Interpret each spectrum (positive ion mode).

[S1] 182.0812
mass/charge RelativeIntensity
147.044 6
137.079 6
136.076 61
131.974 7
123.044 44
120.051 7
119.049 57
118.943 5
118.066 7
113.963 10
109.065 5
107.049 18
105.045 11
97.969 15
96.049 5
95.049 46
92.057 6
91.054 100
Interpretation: [M+H]+ of Tyrosine (C9H11NO3); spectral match. NC(Cc1ccc(O)cc1)C(=O)O. RT 0.4 min.
Peaks:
91.054 C7H7+ benzyl/tropylium
95.049 C6H7O+ (*c1ccc(O)cc1)
107.049 C7H7O+ hydroxybenzyl
109.065 C7H9O+ (*Cc1ccc(O)cc1)
118.066 C8H8N+ (CH2O2 + H2O lost)
119.049 C8H7O+ (CH5NO2 lost)
123.044 C7H7O2+ (C2H5NO lost)
136.076 C8H10NO+ tyrosine immonium
147.044 C9H7O2+ (H2O + NH3 lost)

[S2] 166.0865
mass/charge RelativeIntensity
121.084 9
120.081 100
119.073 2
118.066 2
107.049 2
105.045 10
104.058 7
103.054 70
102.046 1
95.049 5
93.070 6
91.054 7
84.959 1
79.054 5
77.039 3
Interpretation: Phenylalanine, C9H11NO2, [M+H]+, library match (level 2). SMILES c1ccccc1CC(N)C(=O)O. RT 1.0 min.
Peaks:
79.054 C6H7+ (*c1ccccc1)
91.054 C7H7+ benzyl/tropylium
93.070 C7H9+ (*Cc1ccccc1)
95.049 C6H7O+ (C3H5NO lost)
103.054 C8H7+ (CH5NO2 lost)
118.066 C8H8N+ (CH4O2 lost)
120.081 C8H10N+ phenylalanine immonium

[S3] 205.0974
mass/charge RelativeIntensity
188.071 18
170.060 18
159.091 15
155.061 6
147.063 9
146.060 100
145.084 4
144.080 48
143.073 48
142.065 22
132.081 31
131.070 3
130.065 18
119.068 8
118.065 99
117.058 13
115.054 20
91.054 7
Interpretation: Tryptophan, C11H12N2O2, [M+H]+, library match (level 2). SMILES NC(Cc1c[nH]c2ccccc12)C(=O)O. RT 2.3 min.
Peaks:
91.054 C7H7+
115.054 C9H7+ (C2H6N2O2 lost)
118.065 C8H8N+ (*c1c[nH]c2ccccc12)
130.065 C9H8N+ indolylmethyl (quinolinium)
132.081 C9H10N+ (*Cc1c[nH]c2ccccc12)
142.065 C10H8N+ (CH5NO2 lost)
143.073 C10H9N+•
144.080 C10H10N+ (CH3NO2 lost)
146.060 C9H8NO+ (C2H5NO lost)
159.091 C10H11N2+ tryptophan immonium
170.060 C11H8NO+ (H2O + NH3 lost)
188.071 C11H10NO2+ (NH3 lost)

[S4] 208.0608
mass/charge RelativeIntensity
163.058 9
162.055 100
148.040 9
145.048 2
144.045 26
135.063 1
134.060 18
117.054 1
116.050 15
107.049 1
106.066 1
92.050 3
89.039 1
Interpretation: Likely formula C10H9NO4 ([M+H]+, ion C10H10NO4+). Likely class: Indoles and derivatives. Confidence 1.00. RT 2.9 min.
Peaks:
116.050 C8H6N+ (C2H4O4 lost)
134.060 C8H8NO+ (C2H2O3 lost)
144.045 C9H6NO+ (CH2O2 + H2O lost)
148.040 C8H6NO2+ (C2H4O2 lost)
162.055 C9H8NO2+ (CH2O2 lost)
Candidates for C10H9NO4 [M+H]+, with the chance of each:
2-(7-hydroxy-2-oxo-1,3-dihydroindol-3-yl)acetic acid, O=C(O)CC1C(=O)Nc2c(O)cccc21 (0.14)
2-(6-hydroxy-2-oxo-1,3-dihydroindol-3-yl)acetic acid, O=C(O)CC1C(=O)Nc2cc(O)ccc21 (0.05)
2-(5-hydroxy-2-oxo-1,3-dihydroindol-3-yl)acetic acid, O=C(O)CC1C(=O)Nc2ccc(O)cc21 (in silico) (0.03)
other (0.78)

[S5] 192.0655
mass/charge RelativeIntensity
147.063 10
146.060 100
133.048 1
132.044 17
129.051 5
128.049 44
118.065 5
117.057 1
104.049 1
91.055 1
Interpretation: Neutral formula C10H9NO3 ([M+H]+); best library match (2-oxo-2,3-dihydro-1H-indol-3-yl)acetic acid, SMILES O=C(O)CC1C(O)=Nc2ccccc21. The spectrum does not separate it from 2-oxo-1,2,3,4-tetrahydroquinoline-4-carboxylic acid (O=C1CC(C(=O)O)c2ccccc2N1). RT 3.2 min.
Peaks:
91.055 C7H7+
104.049 C7H6N+ (C3H4O3 lost)
118.065 C8H8N+ (C2H2O3 lost)
128.049 C9H6N+ (CH2O2 + H2O lost)
132.044 C8H6NO+ (C2H4O2 lost)
146.060 C9H8NO+ (CH2O2 lost)

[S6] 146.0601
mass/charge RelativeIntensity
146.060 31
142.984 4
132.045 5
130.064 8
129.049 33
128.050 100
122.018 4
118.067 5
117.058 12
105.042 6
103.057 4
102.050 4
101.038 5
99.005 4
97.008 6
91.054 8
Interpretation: Composition C9H8NO+; not identified further. May be an in-source fragment. Confidence 0.98. RT 3.3 min.
Peaks:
91.054 C7H7+ (C2HNO lost)
101.038 C8H5+ (CH3NO lost)
117.058 C8H7N+•
128.050 C9H6N+ (H2O lost)
132.045 C8H6NO+ (CH2 lost)
146.060 C9H8NO+ (precursor)

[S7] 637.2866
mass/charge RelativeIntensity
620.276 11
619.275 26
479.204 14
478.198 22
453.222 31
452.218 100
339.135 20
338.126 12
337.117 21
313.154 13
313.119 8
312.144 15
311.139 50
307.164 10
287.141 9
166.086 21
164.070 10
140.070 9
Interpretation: Likely formula C33H40N4O9 ([M+H]+, ion C33H41N4O9+). Confidence 0.93. RT 3.8 min.
Peaks:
140.070 C7H10NO2+
164.070 C9H10NO2+
166.086 C9H12NO2+
311.139 C18H19N2O3+
313.119 C17H17N2O4+
337.117 C19H17N2O4+
338.126 C19H18N2O4+•
339.135 C19H19N2O4+
452.218 C25H30N3O5+
478.198 C26H28N3O6+
479.204 C23H31N2O9+
619.275 C33H39N4O8+ (H2O lost)
Candidates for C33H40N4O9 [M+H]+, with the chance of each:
CC1=C(CCC(=O)O)C(=Cc2[nH]c(CC3NC(=O)C(C(O)CO)=C3C)c(C)c2CCC(=O)O)N=C1C=C1NC(=O)C(C)=C1CCO (in silico) (0.06)
Cc1c(C=O)[nH]c(Cc2[nH]c3c(c2C)C(=O)C(C(=O)O)C3c2[nH]c(CC3NC(=O)C(CO)C3C)c(C)c2CCC(=O)O)c1CCO (in silico) (0.04)
other (0.90)

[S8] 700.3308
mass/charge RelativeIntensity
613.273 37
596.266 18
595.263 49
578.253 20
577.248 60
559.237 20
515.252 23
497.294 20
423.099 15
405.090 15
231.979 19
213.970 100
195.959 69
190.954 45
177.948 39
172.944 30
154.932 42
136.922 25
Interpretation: No annotation. RT 5.6 min.

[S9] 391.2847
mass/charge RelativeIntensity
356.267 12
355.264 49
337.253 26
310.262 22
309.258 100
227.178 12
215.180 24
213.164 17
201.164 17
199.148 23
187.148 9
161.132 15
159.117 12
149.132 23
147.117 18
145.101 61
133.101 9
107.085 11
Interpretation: Level 2: 12-Ketolithocholic acid | C24H38O4 | [M+H]+ | CC(CCC(=O)O)C1CCC2C3CCC4CC(O)CCC4(C)C3CC(=O)C12C. Belongs to Lipids and lipid-like molecules / Steroids and steroid derivatives. RT 5.9 min.
Peaks:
107.085 C8H11+
133.101 C10H13+
145.101 C11H13+
147.117 C11H15+
149.132 C11H17+
159.117 C12H15+
161.132 C12H17+
187.148 C14H19+
199.148 C15H19+
201.164 C15H21+
213.164 C16H21+
215.180 C16H23+
309.258 C23H33+ (CH6O4 lost)
337.253 C24H33O+ (3 H2O lost)
355.264 C24H35O2+ (2 H2O lost)

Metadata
Source: Mus musculus
Acquired on: maXis
Study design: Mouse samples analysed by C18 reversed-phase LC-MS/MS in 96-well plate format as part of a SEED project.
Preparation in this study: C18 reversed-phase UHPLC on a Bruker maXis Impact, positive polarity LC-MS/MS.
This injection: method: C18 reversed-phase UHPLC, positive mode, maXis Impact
Title: SEED - select analysis files
